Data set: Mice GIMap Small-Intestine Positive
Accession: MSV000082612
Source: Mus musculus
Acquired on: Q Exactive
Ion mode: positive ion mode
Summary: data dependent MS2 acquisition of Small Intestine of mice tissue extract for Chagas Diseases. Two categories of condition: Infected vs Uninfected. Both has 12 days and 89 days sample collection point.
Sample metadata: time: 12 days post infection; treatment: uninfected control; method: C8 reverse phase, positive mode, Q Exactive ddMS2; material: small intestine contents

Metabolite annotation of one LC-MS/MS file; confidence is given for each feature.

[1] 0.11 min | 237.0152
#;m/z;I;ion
1;237.015;100;C10H9N2OS2+ (precursor)
2;219.211;6;
3;219.138;4;
4;196.006;6;
5;177.012;80;C8H5N2OS+ loss of C2H4S
6;152.016;13;C7H6NOS+ loss of C3H3NS
7;135.117;5;
8;123.117;3;
9;121.101;6;
10;110.071;2;
11;109.101;5;
12;107.085;7;
13;105.070;5;C8H9+
14;97.101;4;
15;97.065;4;
16;95.085;11;
17;93.070;10;
18;91.054;6;C7H7+
19;86.006;7;C3H4NS+
20;83.085;6;
21;81.070;10;
22;79.054;7;C6H7+
23;70.065;3;
24;69.070;9;
25;67.054;8;
26;61.011;65;C2H5S+
27;57.070;6;
28;55.055;7;
-> Likely formula C10H8N2OS2 ([M+H]+, ion C10H9N2OS2+). Class: Benzothiazoles.
Possible structures for C10H8N2OS2 [M+H]+ (probability): 2-(4,5-dihydro-1,3-thiazol-2-yl)-1,3-benzothiazol-6-ol, Oc1ccc2nc(C3=NCCS3)sc2c1 (52%); 2-(4,5-dihydro-1,3-thiazol-2-yl)-1,2-benzothiazol-3-one, O=c1c2ccccc2sn1C1=NCCS1 (4%); 2-(4,5-dihydro-1,3-thiazol-2-yl)-1,3-benzothiazol-4-ol, Oc1cccc2sc(C3=NCCS3)nc12 (4%); something else (40%)

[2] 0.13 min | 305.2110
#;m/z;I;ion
1;305.211;85;C19H29O3+ (precursor)
2;287.200;100;C19H27O2+ loss of H2O
3;287.164;52;
4;269.191;100;C19H25O+ loss of 2 H2O
5;251.179;35;C19H23+ loss of 3 H2O
6;241.195;29;C18H25+ loss of CH2O2 + H2O
7;211.148;21;C16H19+ loss of C3H10O3
8;195.116;19;
9;180.888;24;
10;173.132;13;C13H17+
11;159.117;34;C12H15+
12;157.101;37;C12H13+
13;145.101;47;C11H13+
14;135.117;23;C10H15+
15;133.101;26;C10H13+
16;131.086;29;C10H11+
17;121.101;34;C9H13+
18;119.085;27;C9H11+
19;109.101;29;C8H13+
20;107.085;48;C8H11+
21;105.070;44;C8H9+
22;95.086;74;C7H11+
23;93.070;50;C7H9+
24;91.054;23;C7H7+
25;87.044;39;C4H7O2+
26;81.070;67;C6H9+
27;79.054;34;C6H7+
28;67.054;49;C5H7+
-> The ion is C19H29O3+.
Possible structures for C19H28O3 [M+H]+ (probability): 11-Ketoandrosterone, CC12CC(=O)C3C(CCC4CC(O)CCC43C)C1CCC2=O (28%); CC12CCC3C(CC(=O)C4=CC(O)CCC43C)C1CC(O)C2 (6%); CC12CCC3C(CC(=O)C4CC5OC5CC43C)C1CCC2O (6%); CC12C(=O)CCC1C1CCC3CC(O)CCC3(C)C1CC2=O (5%); something else (55%)

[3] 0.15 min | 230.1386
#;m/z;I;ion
1;230.141;44;
2;213.087;8;
3;184.133;21;C10H18NO2+ loss of CH2O2
4;155.974;7;
5;152.071;7;C8H10NO2+ loss of C3H10O2
6;142.086;39;C7H12NO2+ loss of C4H8O2
7;130.065;10;C9H8N+
8;124.040;9;C6H6NO2+
9;121.065;8;C8H9O+
10;116.962;12;
11;115.964;11;
12;105.070;23;C8H9+
13;98.060;9;C5H8NO+
14;96.044;19;C5H6NO+
15;91.054;12;C7H7+
16;86.096;100;C5H12N+
17;86.060;23;C4H8NO+
18;84.081;19;C5H10N+
19;84.044;44;C4H6NO+
20;82.065;10;C5H8N+
21;74.060;9;C3H8NO+
22;72.081;56;C4H10N+
23;70.065;39;C4H8N+
24;69.070;11;C5H9+
25;68.050;12;C4H6N+
26;57.070;23;C4H9+
27;56.050;8;C3H6N+
28;55.055;7;C4H7+
-> Likely formula C11H19NO4 ([M+H]+, ion C11H20NO4+). Class: Carboxylic acids and derivatives.

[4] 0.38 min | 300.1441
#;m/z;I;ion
1;300.144;17;C14H22NO6+ (precursor)
2;282.134;65;C14H20NO5+ loss of H2O
3;264.123;3;
4;187.057;4;
5;162.076;4;C6H12NO4+
6;150.091;7;C9H12NO+
7;144.066;3;
8;141.051;2;
9;121.065;100;C8H9O+
10;110.071;3;
11;103.054;5;C8H7+
12;93.070;9;C7H9+
13;91.054;4;
14;86.096;2;
15;84.081;3;
16;70.065;4;
-> Likely formula C14H21NO6 ([M+H]+, ion C14H22NO6+).
Possible structures for C14H21NO6 [M+H]+ (probability): Oc1ccc(CCNCC2(O)OCC(O)C(O)C2O)cc1 (in silico) (6%); OCC1OC(O)(CNCCc2ccc(O)cc2)C(O)C1O (in silico) (5%); something else (89%)

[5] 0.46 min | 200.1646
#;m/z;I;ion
1;200.164;74;C11H22NO2+ (precursor)
2;172.082;4;
3;154.159;100;C10H20N+ loss of CH2O2
4;154.086;2;
5;144.102;3;
6;112.112;7;C7H14N+ loss of C4H8O2
7;110.071;2;
8;105.003;5;
9;98.096;15;C6H12N+
10;88.039;16;
11;86.993;6;
12;86.096;63;C5H12N+
13;85.089;2;
14;84.081;5;C5H10N+
15;84.045;3;
16;83.060;3;
17;72.081;3;C4H10N+
18;71.086;18;
19;70.065;9;C4H8N+
20;69.070;24;C5H9+
21;68.982;2;
22;56.050;4;C3H6N+
-> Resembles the [M+H]+ spectrum of 2-methyl-2-(piperidin-1-yl)propanoic acid (CC(C)(C(=O)O)N1CCCCC1, m/z 172.1332); the precursor differs by +C2H4. 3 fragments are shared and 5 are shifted. Ion C11H22NO2+, neutral C11H21NO2. The formula is firmer than the structure.

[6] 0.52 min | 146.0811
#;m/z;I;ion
1;146.081;99;C6H12NO3+ (precursor)
2;129.054;24;C6H9O3+ loss of NH3
3;128.071;53;C6H10NO2+ loss of H2O
4;118.065;12;
5;111.044;38;C6H7O2+ loss of H2O + NH3
6;110.060;47;C6H8NO+ loss of 2 H2O
7;102.055;15;C4H8NO2+ loss of C2H4O
8;100.112;12;
9;100.076;46;C5H10NO+ loss of CH2O2
10;100.047;12;
11;100.021;11;
12;98.060;16;C5H8NO+ loss of CH4O2
13;87.044;100;C4H7O2+ loss of C2H5NO
14;86.060;95;C4H8NO+ loss of C2H4O2
15;85.028;10;C4H5O2+ loss of C2H7NO
16;84.081;14;C5H10N+ loss of CH2O3
17;84.044;56;C4H6NO+ loss of C2H6O2
18;83.049;45;C5H7O+ loss of CH5NO2
19;82.065;41;C5H8N+ loss of CH2O2 + H2O
20;81.034;65;C5H5O+ loss of CH7NO2
21;80.049;23;C5H6N+ loss of CH6O3
22;74.060;18;C3H8NO+ loss of C3H4O2
23;72.081;36;C4H10N+ loss of C2H2O3
24;72.044;22;C3H6NO+ loss of C3H6O2
25;60.081;33;C3H10N+ loss of C3H2O3
26;58.065;21;C3H8N+ loss of C3H4O3
27;56.050;38;C3H6N+ loss of C3H6O3
28;55.055;14;C4H7+ loss of C2H5NO3
-> The ion is C6H12NO3+.

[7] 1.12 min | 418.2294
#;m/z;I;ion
1;400.225;5;
2;329.182;15;C14H25N4O5+ loss of C3H7NO2
3;287.099;5;C10H15N4O6+
4;230.113;4;C9H16N3O4+
5;230.077;10;C8H12N3O5+
6;216.098;70;C8H14N3O4+
7;203.139;11;C9H19N2O3+
8;199.071;6;C8H11N2O4+
9;187.144;6;C9H19N2O2+
10;181.061;15;C8H9N2O3+
11;164.034;7;C8H6NO3+
12;143.118;4;C7H15N2O+
13;132.102;26;C6H14NO2+
14;127.050;8;C5H7N2O2+
15;126.055;5;C6H8NO2+
16;110.071;6;C5H8N3+
17;105.066;58;C3H9N2O2+
18;101.071;10;C4H9N2O+
19;88.039;11;C3H6NO2+
20;87.055;12;C3H7N2O+
21;86.096;100;C5H12N+
22;84.044;21;C4H6NO+
23;83.060;5;C4H7N2+
24;74.060;11;C3H8NO+
25;72.081;20;C4H10N+
26;70.065;11;C4H8N+
27;70.029;8;C3H4NO+
28;60.045;66;C2H6NO+
-> Likely formula C17H31N5O7 ([M+H]+, ion C17H32N5O7+).
Possible structures for C17H31N5O7 [M+H]+ (probability): CC(C)CC(NC(=O)C(CCC(N)=O)NC(=O)C(N)CO)C(=O)NC(C)C(=O)O (in silico) (15%); something else (85%)

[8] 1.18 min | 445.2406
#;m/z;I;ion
1;445.238;12;C18H33N6O7+ (precursor)
2;356.193;25;C15H26N5O5+ loss of C3H7NO2
3;246.145;24;C10H20N3O4+
4;243.109;66;C9H15N4O4+
5;226.082;23;C9H12N3O4+
6;217.118;8;C9H17N2O4+
7;215.139;22;C10H19N2O3+
8;209.056;14;C9H9N2O4+
9;203.103;23;C8H15N2O4+
10;200.103;23;C8H14N3O3+
11;190.083;8;C6H12N3O4+
12;183.077;11;C8H11N2O3+
13;181.061;8;C8H9N2O3+
14;166.050;8;C8H8NO3+
15;132.077;41;C4H10N3O2+
16;129.102;8;C6H13N2O+
17;129.066;8;C5H9N2O2+
18;115.050;18;C4H7N2O2+
19;101.071;13;C4H9N2O+
20;98.024;25;C4H4NO2+
21;89.071;27;C3H9N2O+
22;87.055;59;C3H7N2O+
23;86.096;70;C5H12N+
24;84.044;53;C4H6NO+
25;83.060;8;C4H7N2+
26;72.081;47;C4H10N+
27;70.065;100;C4H8N+
28;70.029;10;C3H4NO+
-> Likely formula C18H32N6O7 ([M+H]+, ion C18H33N6O7+). Class: Polypeptides.

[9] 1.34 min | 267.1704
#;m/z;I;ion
1;267.170;74;C14H23N2O3+ (precursor)
2;250.144;58;C14H20NO3+ loss of NH3
3;249.123;6;
4;221.128;8;C12H17N2O2+ loss of C2H6O
5;179.070;16;C10H11O3+ loss of C4H12N2
6;166.086;38;C9H12NO2+
7;137.060;100;C8H9O2+
8;136.076;4;
9;120.081;68;C8H10N+
10;110.071;3;
11;103.054;2;
12;91.054;3;
13;89.107;2;
14;86.096;3;
15;84.081;2;
16;84.044;4;C4H6NO+
17;74.060;94;C3H8NO+
18;72.081;77;C4H10N+
19;70.065;4;C4H8N+
20;58.065;3;
21;57.034;2;
22;56.050;17;C3H6N+
23;55.055;2;
-> The ion is C14H23N2O3+. Class: Phenols. Possibly formed in the source.

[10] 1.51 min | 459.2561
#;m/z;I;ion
1;459.256;13;C19H35N6O7+ (precursor)
2;441.245;9;C19H33N6O6+ loss of H2O
3;342.177;6;C14H24N5O5+
4;328.161;21;C13H22N5O5+
5;311.134;11;C13H19N4O5+
6;260.160;52;C11H22N3O4+
7;245.112;7;
8;243.133;36;C11H19N2O4+
9;242.150;52;C11H20N3O3+
10;240.098;9;C10H14N3O4+
11;239.114;7;C10H15N4O3+
12;217.117;17;
13;200.103;36;C8H14N3O3+
14;197.129;18;C10H17N2O2+
15;183.076;18;C8H11N2O3+
16;166.050;16;C8H8NO3+
17;157.097;7;C7H13N2O2+
18;138.055;6;C7H8NO2+
19;132.102;18;C6H14NO2+
20;129.066;25;C5H9N2O2+
21;128.082;12;C5H10N3O+
22;101.071;45;C4H9N2O+
23;89.071;47;C3H9N2O+
24;86.096;64;C5H12N+
25;84.044;100;C4H6NO+
26;83.060;32;C4H7N2+
27;72.081;34;C4H10N+
28;70.065;70;C4H8N+
-> Likely formula C19H34N6O7 ([M+H]+, ion C19H35N6O7+). Class: Polypeptides.
Possible structures for C19H34N6O7 [M+H]+ (probability): CC(C)CC(NC(=O)C(CCC(N)=O)NC(=O)C(CCC(N)=O)NC(=O)C(C)N)C(=O)O (in silico) (15%); CCC(C)C(NC(=O)C(CCC(N)=O)NC(=O)C(CCC(N)=O)NC(=O)C(C)N)C(=O)O (in silico) (5%); something else (80%)

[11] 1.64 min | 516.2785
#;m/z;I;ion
1;498.267;25;C21H36N7O7+ loss of H2O
2;385.182;4;
3;368.157;20;C15H22N5O6+
4;367.172;4;C15H23N6O5+
5;351.131;6;
6;260.161;13;C11H22N3O4+
7;257.125;12;C10H17N4O4+
8;243.134;13;C11H19N2O4+
9;242.151;13;C11H20N3O3+
10;240.098;23;C10H14N3O4+
11;239.114;16;C10H15N4O3+
12;223.071;4;
13;222.088;7;C10H12N3O3+
14;212.103;4;C9H14N3O3+
15;211.119;12;C9H15N4O2+
16;197.128;9;C10H17N2O2+
17;195.077;4;C9H11N2O3+
18;146.092;5;C5H12N3O2+
19;132.102;6;C6H14NO2+
20;129.066;33;C5H9N2O2+
21;128.082;27;C5H10N3O+
22;101.071;30;C4H9N2O+
23;86.096;34;C5H12N+
24;84.044;100;C4H6NO+
25;83.060;36;C4H7N2+
26;72.081;13;C4H10N+
27;70.065;32;C4H8N+
28;56.050;6;C3H6N+
-> Likely formula C21H37N7O8 ([M+H]+, ion C21H38N7O8+). Class: Polypeptides.
Possible structures for C21H37N7O8 [M+H]+ (probability): CC(C)CC(NC(=O)C(CCC(N)=O)NC(=O)C(CCC(N)=O)NC(=O)C(N)CCC(N)=O)C(=O)O (in silico) (7%); CCC(C)C(NC(=O)C(CCC(N)=O)NC(=O)C(CCC(N)=O)NC(=O)C(N)CCC(N)=O)C(=O)O (in silico) (5%); something else (88%)

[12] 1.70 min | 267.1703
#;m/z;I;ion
1;267.170;79;C14H23N2O3+ (precursor)
2;250.144;56;C14H20NO3+ loss of NH3
3;249.124;3;
4;239.139;4;C12H19N2O3+ loss of C2H4
5;239.022;2;
6;221.130;2;
7;179.070;15;C10H11O3+ loss of C4H12N2
8;166.087;8;C9H12NO2+
9;137.060;100;C8H9O2+
10;136.076;5;C8H10NO+
11;129.102;2;
12;120.081;38;C8H10N+
13;110.071;5;
14;95.086;5;C7H11+
15;93.070;2;
16;91.054;4;
17;86.096;8;C5H12N+
18;84.081;7;C5H10N+
19;84.045;5;C4H6NO+
20;81.070;4;
21;74.060;24;C3H8NO+
22;72.081;81;C4H10N+
23;70.065;17;C4H8N+
24;69.070;5;C5H9+
25;67.054;3;
26;57.070;4;
27;56.050;7;C3H6N+
28;55.055;5;C4H7+
-> The ion is C14H23N2O3+. Class: Phenols.

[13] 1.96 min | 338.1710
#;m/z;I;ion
1;338.170;10;C16H24N3O5+ (precursor)
2;274.118;5;C14H16N3O3+ loss of C2H8O2
3;249.124;7;C13H17N2O3+ loss of C3H7NO2
4;235.108;5;C12H15N2O3+
5;221.129;22;C12H17N2O2+
6;193.097;7;C10H13N2O2+
7;182.081;8;C9H12NO3+
8;177.103;7;C10H13N2O+
9;173.055;5;C6H9N2O4+
10;166.086;27;C9H12NO2+
11;162.055;14;C9H8NO2+
12;145.061;5;C5H9N2O3+
13;136.076;22;C8H10NO+
14;130.065;20;C9H8N+
15;129.102;22;C6H13N2O+
16;127.050;13;C5H7N2O2+
17;120.081;100;C8H10N+
18;110.071;7;C5H8N3+
19;101.071;6;C4H9N2O+
20;88.039;10;C3H6NO2+
21;86.096;15;C5H12N+
22;84.081;10;C5H10N+
23;84.044;12;C4H6NO+
24;74.060;9;C3H8NO+
25;72.081;27;C4H10N+
26;70.065;14;C4H8N+
27;70.029;4;C3H4NO+
28;56.050;7;C3H6N+
-> Likely formula C16H23N3O5 ([M+H]+, ion C16H24N3O5+).

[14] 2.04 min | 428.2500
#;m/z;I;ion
1;428.249;4;C19H34N5O6+ (precursor)
2;313.187;19;C14H25N4O4+
3;244.129;38;C10H18N3O4+
4;230.113;28;C9H16N3O4+
5;215.139;11;C10H19N2O3+
6;214.119;3;
7;213.087;12;C9H13N2O4+
8;212.103;11;C9H14N3O3+
9;199.144;13;C10H19N2O2+
10;196.061;29;C9H10NO4+
11;195.076;15;C9H11N2O3+
12;187.108;5;C8H15N2O3+
13;171.149;23;C9H19N2O+
14;171.076;11;C7H11N2O3+
15;169.097;3;
16;147.076;13;C5H11N2O3+
17;130.050;7;C5H8NO3+
18;129.102;4;C6H13N2O+
19;125.071;7;C6H9N2O+
20;116.071;17;C5H10NO2+
21;110.071;5;C5H8N3+
22;87.055;9;C3H7N2O+
23;86.096;16;C5H12N+
24;84.081;8;C5H10N+
25;84.044;9;C4H6NO+
26;72.081;100;C4H10N+
27;70.065;85;C4H8N+
28;55.055;6;C4H7+
-> Likely formula C19H33N5O6 ([M+H]+, ion C19H34N5O6+).
Possible structures for C19H33N5O6 [M+H]+ (probability): CC(C)C(N)C(=O)NC(C(=O)NC(CC(N)=O)C(=O)N1CCCC1C(=O)O)C(C)C (in silico) (19%); something else (81%)

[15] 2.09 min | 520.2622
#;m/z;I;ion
1;502.252;12;C21H36N5O9+ loss of H2O
2;401.203;16;C17H29N4O7+
3;373.208;9;C16H29N4O6+
4;370.688;10;
5;288.119;41;C11H18N3O6+
6;270.108;38;C11H16N3O5+
7;244.129;8;C10H18N3O4+
8;243.134;9;C11H19N2O4+
9;233.149;9;C10H21N2O4+
10;215.139;16;C10H19N2O3+
11;197.128;7;C10H17N2O2+
12;159.077;20;C6H11N2O3+
13;141.066;67;C6H9N2O2+
14;131.081;16;C5H11N2O2+
15;130.050;11;C5H8NO3+
16;120.066;12;C4H10NO3+
17;113.071;24;C5H9N2O+
18;110.071;12;C5H8N3+
19;102.055;100;C4H8NO2+
20;96.044;9;C5H6NO+
21;86.096;98;C5H12N+
22;86.060;12;C4H8NO+
23;84.044;67;C4H6NO+
24;74.060;34;C3H8NO+
25;72.081;21;C4H10N+
26;70.065;58;C4H8N+
27;60.045;8;C2H6NO+
28;56.050;14;C3H6N+
-> Likely formula C21H37N5O10 ([M+H]+, ion C21H38N5O10+). Class: Polypeptides.
Possible structures for C21H37N5O10 [M+H]+ (probability): CC(C)CC(NC(=O)C(CCC(=O)O)NC(=O)C(NC(=O)CN)C(C)O)C(=O)NC(C(=O)O)C(C)O (in silico) (14%); something else (86%)

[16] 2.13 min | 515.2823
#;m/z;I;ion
1;382.209;4;C17H28N5O5+
2;329.182;6;C14H25N4O5+
3;311.172;4;C14H23N4O4+
4;301.151;9;C12H21N4O5+
5;267.097;5;C12H15N2O5+
6;244.129;13;C10H18N3O4+
7;230.114;6;C9H16N3O4+
8;216.098;10;C8H14N3O4+
9;215.139;6;C10H19N2O3+
10;197.092;4;C9H13N2O3+
11;196.060;9;C9H10NO4+
12;187.144;7;C9H19N2O2+
13;187.108;34;C8H15N2O3+
14;185.129;7;C9H17N2O2+
15;171.076;4;C7H11N2O3+
16;157.133;12;C8H17N2O+
17;147.076;4;C5H11N2O3+
18;116.071;10;C5H10NO2+
19;110.071;9;C5H8N3+
20;87.055;16;C3H7N2O+
21;86.096;60;C5H12N+
22;84.081;5;C5H10N+
23;84.044;7;C4H6NO+
24;74.060;12;C3H8NO+
25;72.081;14;C4H10N+
26;70.065;100;C4H8N+
27;70.029;4;C3H4NO+
28;60.045;4;C2H6NO+
-> Likely formula C22H38N6O8 ([M+H]+, ion C22H39N6O8+). Class: Polypeptides.
Possible structures for C22H38N6O8 [M+H]+ (probability): CC(C)CC(N)C(=O)NC(C(=O)NC(CC(N)=O)C(=O)N1CCCC1C(=O)NC(C)C(=O)O)C(C)O (in silico) (16%); something else (84%)

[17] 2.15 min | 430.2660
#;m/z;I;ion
1;260.160;6;C11H22N3O4+
2;246.144;3;
3;229.155;50;C11H21N2O3+
4;228.134;4;
5;227.175;9;C12H23N2O2+
6;216.142;8;
7;215.139;8;C10H19N2O3+
8;204.098;5;C7H14N3O4+
9;202.082;8;C7H12N3O4+
10;199.180;14;C11H23N2O+
11;171.113;4;C8H15N2O2+
12;157.061;4;C6H9N2O3+
13;147.076;14;C5H11N2O3+
14;143.118;4;C7H15N2O+
15;130.050;8;C5H8NO3+
16;116.071;4;
17;115.050;9;C4H7N2O2+
18;101.071;6;C4H9N2O+
19;90.055;4;
20;87.055;4;C3H7N2O+
21;86.096;89;C5H12N+
22;84.081;5;C5H10N+
23;84.044;11;C4H6NO+
24;72.081;20;C4H10N+
25;71.068;6;
26;70.065;100;C4H8N+
27;69.070;5;C5H9+
28;60.045;9;C2H6NO+
-> Likely formula C19H35N5O6 ([M+H]+, ion C19H36N5O6+). Class: Polypeptides.

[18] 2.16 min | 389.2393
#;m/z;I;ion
1;371.230;3;
2;270.181;10;C13H24N3O3+
3;225.160;5;C12H21N2O2+
4;219.134;23;C9H19N2O4+
5;201.123;6;C9H17N2O3+
6;171.113;16;C8H15N2O2+
7;143.118;40;C7H15N2O+
8;129.102;5;C6H13N2O+
9;120.066;4;C4H10NO3+
10;102.055;3;
11;86.096;52;C5H12N+
12;84.081;2;
13;84.044;5;C4H6NO+
14;75.055;7;C2H7N2O+
15;74.060;3;
16;72.081;100;C4H10N+
17;70.065;7;C4H8N+
18;69.070;4;
19;55.055;6;C4H7+
-> Likely formula C17H32N4O6 ([M+H]+, ion C17H33N4O6+). Class: Polypeptides.
Possible structures for C17H32N4O6 [M+H]+ (probability): CCC(C)C(NC(=O)CN)C(=O)NC(C(=O)NC(C(=O)O)C(C)O)C(C)C (in silico) (13%); something else (87%)

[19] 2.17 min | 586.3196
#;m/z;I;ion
1;586.317;4;C25H44N7O9+ (precursor)
2;402.198;4;
3;400.219;9;C17H30N5O6+
4;382.208;10;
5;301.150;7;C12H21N4O5+
6;286.176;3;
7;268.165;5;C13H22N3O3+
8;267.097;7;C12H15N2O5+
9;216.098;6;C8H14N3O4+
10;215.139;3;
11;197.128;3;
12;197.092;4;C9H13N2O3+
13;187.108;50;C8H15N2O3+
14;185.128;12;C9H17N2O2+
15;157.133;23;C8H17N2O+
16;153.066;3;
17;141.066;3;
18;129.102;3;
19;129.066;3;
20;110.071;7;C5H8N3+
21;87.055;5;C3H7N2O+
22;86.096;47;C5H12N+
23;84.081;4;
24;84.044;7;C4H6NO+
25;74.060;10;C3H8NO+
26;72.081;9;C4H10N+
27;70.065;100;C4H8N+
28;70.029;4;C3H4NO+
-> Likely formula C25H43N7O9 ([M+H]+, ion C25H44N7O9+). Class: Polypeptides.

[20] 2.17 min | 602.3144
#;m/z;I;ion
1;602.313;4;C25H44N7O10+ (precursor)
2;416.209;7;C12H30N7O9+
3;301.150;7;C12H21N4O5+
4;267.097;4;C12H15N2O5+
5;229.155;23;C11H21N2O3+
6;214.118;5;C9H16N3O3+
7;203.085;6;C16H11+
8;201.087;4;C8H13N2O4+
9;197.092;4;
10;187.108;30;C8H15N2O3+
11;187.072;4;
12;175.090;7;
13;157.097;5;C7H13N2O2+
14;155.081;5;C7H11N2O2+
15;129.102;5;C6H13N2O+
16;127.087;23;C6H11N2O+
17;116.071;6;C5H10NO2+
18;115.050;6;C4H7N2O2+
19;102.055;10;C4H8NO2+
20;87.055;7;C3H7N2O+
21;86.096;39;C5H12N+
22;84.081;7;C5H10N+
23;84.044;11;C4H6NO+
24;72.081;34;C4H10N+
25;70.065;100;C4H8N+
26;70.029;4;
27;60.045;5;C2H6NO+
28;56.050;5;C3H6N+
-> Likely formula C25H43N7O10 ([M+H]+, ion C25H44N7O10+).
